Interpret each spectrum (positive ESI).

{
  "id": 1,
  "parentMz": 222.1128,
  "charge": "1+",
  "ms2": {"91.0543": [4292, "C7H7+"],"107.0492": [782, "C7H7O+"],"118.0414": [1313, "C8H6O+•"],"119.0493": [7250, "C8H7O+"],"135.0442": [3740, "C8H7O2+"],"163.0392": [1820, "C9H7O3+"],"178.1229": [5278, "C11H16NO+"],"222.1129": [9999, "precursor"]}
}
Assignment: The ion is C12H16NO3+. Elutes at 566 s.

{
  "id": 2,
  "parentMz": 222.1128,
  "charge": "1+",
  "ms2": {"91.0544": [4045, "C7H7+"],"107.0493": [668, "C7H7O+"],"118.0415": [1296, "C8H6O+•"],"119.0493": [6860, "C8H7O+"],"135.0442": [3696, "C8H7O2+"],"163.0393": [1748, "C9H7O3+"],"178.1229": [5239, "C11H16NO+"],"222.1129": [9999, "precursor"]}
}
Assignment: The ion is C12H16NO3+. Elutes at 556 s.

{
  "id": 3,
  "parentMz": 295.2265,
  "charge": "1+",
  "ms2": {"81.0702": [5986, "C6H9+"],"91.0544": [3025, "C7H7+"],"93.0701": [5048, "C7H9+"],"95.0857": [4519, "C7H11+"],"107.0857": [3608, "C8H11+"],"111.0807": [3886, "C7H11O+"],"121.1014": [3271, "C9H13+"],"165.1277": [3203, "C11H17O+"],"277.2162": [9999, "C18H29O2+"],"295.2260": [7416, "precursor"]}
}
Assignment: The ion is C18H31O3+. Elutes at 558 s.

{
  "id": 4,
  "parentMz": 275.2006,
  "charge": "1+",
  "ms2": {"79.0545": [1437, "C6H7+"],"81.0701": [1640, "C6H9+"],"91.0544": [6801, "C7H7+"],"105.0701": [4904, "C8H9+"],"119.0857": [6225, "C9H11+"],"131.0857": [3125, "C10H11+"],"133.1013": [5395, "C10H13+"],"145.1014": [1473, "C11H13+"],"147.1170": [2175, "C11H15+"],"275.2006": [9999, "precursor"]}
}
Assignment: The ion is C18H27O2+. Likely class: Fatty Acyls. Elutes at 559 s.

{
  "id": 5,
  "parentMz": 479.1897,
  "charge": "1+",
  "ms2": {"136.0620": 494,"231.1362": [895, "C13H20NaO2+"],"245.0633": [336, "C8H14NaO7+"],"271.0424": [448, "C9H12NaO8+"],"289.0530": [901, "C9H14NaO9+"],"306.2797": 409,"381.1344": 2021,"393.1895": [1105, "C19H30NaO7+"],"435.1999": [3537, "C21H32NaO8+"],"479.1898": [9999, "precursor"]}
}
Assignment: C22H32NaO10+; most likely C22H32O10 as [M+Na]+. No structure assigned. Elutes at 582 s.
Possible structures for C22H32O10 [M+Na]+ (probability): CC1=CC(=O)CC(C)(C)C1C=CC(C)OC1OC(COC(=O)CC(=O)O)C(O)C(O)C1O (in silico): 0.12; CC(=O)C=CC1=C(C)CC(OC2OC(COC(=O)CC(=O)O)C(O)C(O)C2O)CC1(C)C (in silico): 0.03; not listed: 0.85

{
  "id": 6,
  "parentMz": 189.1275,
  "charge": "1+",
  "ms2": {"105.0700": [1388, "C8H9+"],"119.0857": [1516, "C9H11+"],"133.1015": [858, "C10H13+"],"143.0858": [908, "C11H11+"],"145.1014": [1678, "C11H13+"],"147.1170": [1709, "C11H15+"],"156.0937": [4724, "C12H12+•"],"159.1172": [1546, "C12H15+"],"171.1171": [7446, "C13H15+"],"189.1277": [9999, "precursor"]}
}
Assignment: The ion is C13H17O+. Elutes at 564 s.

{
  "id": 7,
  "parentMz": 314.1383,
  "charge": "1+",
  "ms2": {"93.0700": [639, "C7H9+"],"117.0336": [915, "C8H5O+"],"121.0649": [4482, "C8H9O+ (*CCc1ccc(O)cc1)"],"145.0286": [4760, "C9H5O2+"],"147.0442": [561, "C9H7O2+ coumaroyl acylium"],"177.0549": [9999, "C10H9O3+ feruloyl acylium"],"314.1383": [2055, "precursor"]}
}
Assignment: feruloyltyramine, C18H19NO4, [M+H]+, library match (level 2). SMILES COc1cc(C=CC(=O)NCCc2ccc(O)cc2)ccc1O. Elutes at 565 s.

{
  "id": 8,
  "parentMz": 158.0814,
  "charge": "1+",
  "ms2": {"70.0655": [1656, "C4H8N+"],"72.0811": [9999, "C4H10N+"],"84.0446": [1032, "C4H6NO+"],"87.0078": [598, "C3H3O3+"],"98.0602": [4084, "C5H8NO+"],"112.0759": [851, "C6H10NO+"],"140.0707": [5458, "C7H10NO2+"],"158.0815": [7612, "precursor"]}
}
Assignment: The ion is C7H12NO3+. Elutes at 556 s.

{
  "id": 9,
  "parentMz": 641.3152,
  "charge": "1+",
  "ms2": {"201.0387": 943,"203.0529": [8276, "C6H12NaO6+"],"299.1993": [650, "C18H28NaO2+"],"325.1082": [1291, "C19H17O5+"],"351.0872": [880, "C20H15O6+"],"393.2256": [765, "C20H34NaO6+"],"461.2520": [1399, "C24H38NaO7+"],"463.2678": 825,"479.2623": [5024, "C24H40NaO8+"],"641.3170": [9999, "precursor"]}
}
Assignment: C30H50NaO13+; most likely C30H50O13 as [M+Na]+. No structure assigned. Elutes at 574 s.

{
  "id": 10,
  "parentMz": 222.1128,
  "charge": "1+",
  "ms2": {"91.0544": [3938, "C7H7+"],"107.0493": [670, "C7H7O+"],"118.0415": [1297, "C8H6O+•"],"119.0494": [7006, "C8H7O+"],"135.0443": [3764, "C8H7O2+"],"163.0393": [1883, "C9H7O3+"],"178.1230": [5048, "C11H16NO+"],"222.1130": [9999, "precursor"]}
}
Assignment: The ion is C12H16NO3+. Elutes at 580 s.

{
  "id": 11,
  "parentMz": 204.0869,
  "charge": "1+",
  "ms2": {"72.0811": [3061, "C4H10N+"],"84.0446": [1470, "C4H6NO+"],"96.0445": [1323, "C5H6NO+"],"97.0286": [1559, "C5H5O2+"],"98.0602": [1467, "C5H8NO+"],"114.0552": [2383, "C5H8NO2+"],"126.0551": [1963, "C6H8NO2+"],"140.0708": [3278, "C7H10NO2+"],"158.0815": [9999, "C7H12NO3+"],"204.0865": [1772, "precursor"]}
}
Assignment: C8H14NO5+; most likely C8H13NO5 as [M+H]+. No structure assigned. Elutes at 557 s.

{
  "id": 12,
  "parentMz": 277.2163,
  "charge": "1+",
  "ms2": {"79.0546": [3813, "C6H7+"],"81.0702": [3693, "C6H9+"],"91.0544": [2436, "C7H7+"],"93.0701": [6493, "C7H9+"],"95.0857": [2925, "C7H11+"],"107.0858": [3864, "C8H11+"],"121.1014": [4213, "C9H13+"],"133.1015": [2220, "C10H13+"],"135.1171": [4262, "C10H15+"],"277.2163": [9999, "precursor"]}
}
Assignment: The ion is C18H29O2+. Elutes at 588 s.

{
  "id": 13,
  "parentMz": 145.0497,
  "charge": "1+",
  "ms2": {"71.0496": [2619, "C4H7O+"],"81.0338": [1105, "C5H5O+"],"85.0286": [1582, "C4H5O2+"],"99.0442": [9999, "C5H7O2+"],"103.9557": 449,"117.0699": 544,"121.9663": 5698,"122.0194": 1084,"127.0391": [2329, "C6H7O3+"],"145.0497": [1511, "precursor"]}
}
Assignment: The ion is C6H9O4+. Elutes at 559 s.

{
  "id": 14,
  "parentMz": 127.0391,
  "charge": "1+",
  "ms2": {"71.0495": [1515, "C4H7O+"],"81.0338": [2165, "C5H5O+"],"81.0701": 553,"83.0495": [204, "C5H7O+"],"85.0286": [369, "C4H5O2+"],"97.0286": [267, "C5H5O2+"],"99.0442": [2317, "C5H7O2+"],"109.0286": [1739, "C6H5O2+"],"109.0649": 218,"127.0392": [9999, "precursor"]}
}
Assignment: The ion is C6H7O3+. Elutes at 570 s.

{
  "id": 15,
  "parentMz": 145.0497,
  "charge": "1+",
  "ms2": {"71.0495": [2499, "C4H7O+"],"81.0338": [1006, "C5H5O+"],"85.0286": [1787, "C4H5O2+"],"99.0442": [9999, "C5H7O2+"],"103.9557": 762,"117.0700": 798,"121.9663": 9901,"122.0193": 962,"127.0392": [2419, "C6H7O3+"],"145.0497": [1648, "precursor"]}
}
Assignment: The ion is C6H9O4+. Elutes at 568 s.

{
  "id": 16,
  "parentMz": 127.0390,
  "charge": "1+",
  "ms2": {"71.0495": [1916, "C4H7O+"],"81.0338": [2895, "C5H5O+"],"81.0702": 685,"85.0286": [337, "C4H5O2+"],"85.0650": 222,"97.0285": [784, "C5H5O2+"],"99.0442": [2600, "C5H7O2+"],"109.0286": [1941, "C6H5O2+"],"109.1012": 317,"127.0391": [9999, "precursor"]}
}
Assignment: The ion is C6H7O3+. Elutes at 552 s.

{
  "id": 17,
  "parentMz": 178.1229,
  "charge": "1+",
  "ms2": {"91.0544": [4172, "C7H7+"],"118.0370": 742,"119.0494": [7577, "C8H7O+"],"122.0603": [790, "C7H8NO+"],"146.0321": 1454,"150.0543": 747,"178.1230": [9999, "precursor"]}
}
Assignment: The ion is C11H16NO+. Elutes at 584 s.

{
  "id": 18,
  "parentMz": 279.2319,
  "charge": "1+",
  "ms2": {"79.0546": [1260, "C6H7+"],"81.0702": [9999, "C6H9+"],"93.0700": [1516, "C7H9+"],"95.0857": [8964, "C7H11+"],"107.0857": [897, "C8H11+"],"109.1014": [3027, "C8H13+"],"121.1015": [950, "C9H13+"],"123.1171": [1905, "C9H15+"],"137.1327": [1106, "C10H17+"],"279.2321": [2519, "precursor"]}
}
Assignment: C18H30O2, seen as [M+H]+: FA 18:3. Elutes at 587 s.

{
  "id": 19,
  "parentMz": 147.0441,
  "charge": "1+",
  "ms2": {"91.0544": [5703, "C7H7+"],"119.0493": [9999, "C8H7O+"],"123.9645": 1094,"147.0443": [7045, "precursor"]}
}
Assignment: The ion is C9H7O2+. Elutes at 558 s.

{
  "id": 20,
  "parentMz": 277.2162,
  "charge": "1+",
  "ms2": {"79.0545": [3137, "C6H7+"],"81.0702": [2727, "C6H9+"],"93.0701": [4731, "C7H9+"],"95.0856": [1900, "C7H11+"],"107.0857": [2597, "C8H11+"],"109.1014": [752, "C8H13+"],"121.1013": [8349, "C9H13+"],"135.1170": [6855, "C10H15+"],"149.1328": [1526, "C11H17+"],"277.2163": [9999, "precursor"]}
}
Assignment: The ion is C18H29O2+. Elutes at 568 s.

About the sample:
Organism: Solanum lycopersicum
Acquired on: Q Exactive
Sample metadata: method: Scherzo column, positive ESI, Q Exactive; extract: methanol-water (1:1); material: Mesocarp
Project: Tomato Endophyte Positive Mode
MassIVE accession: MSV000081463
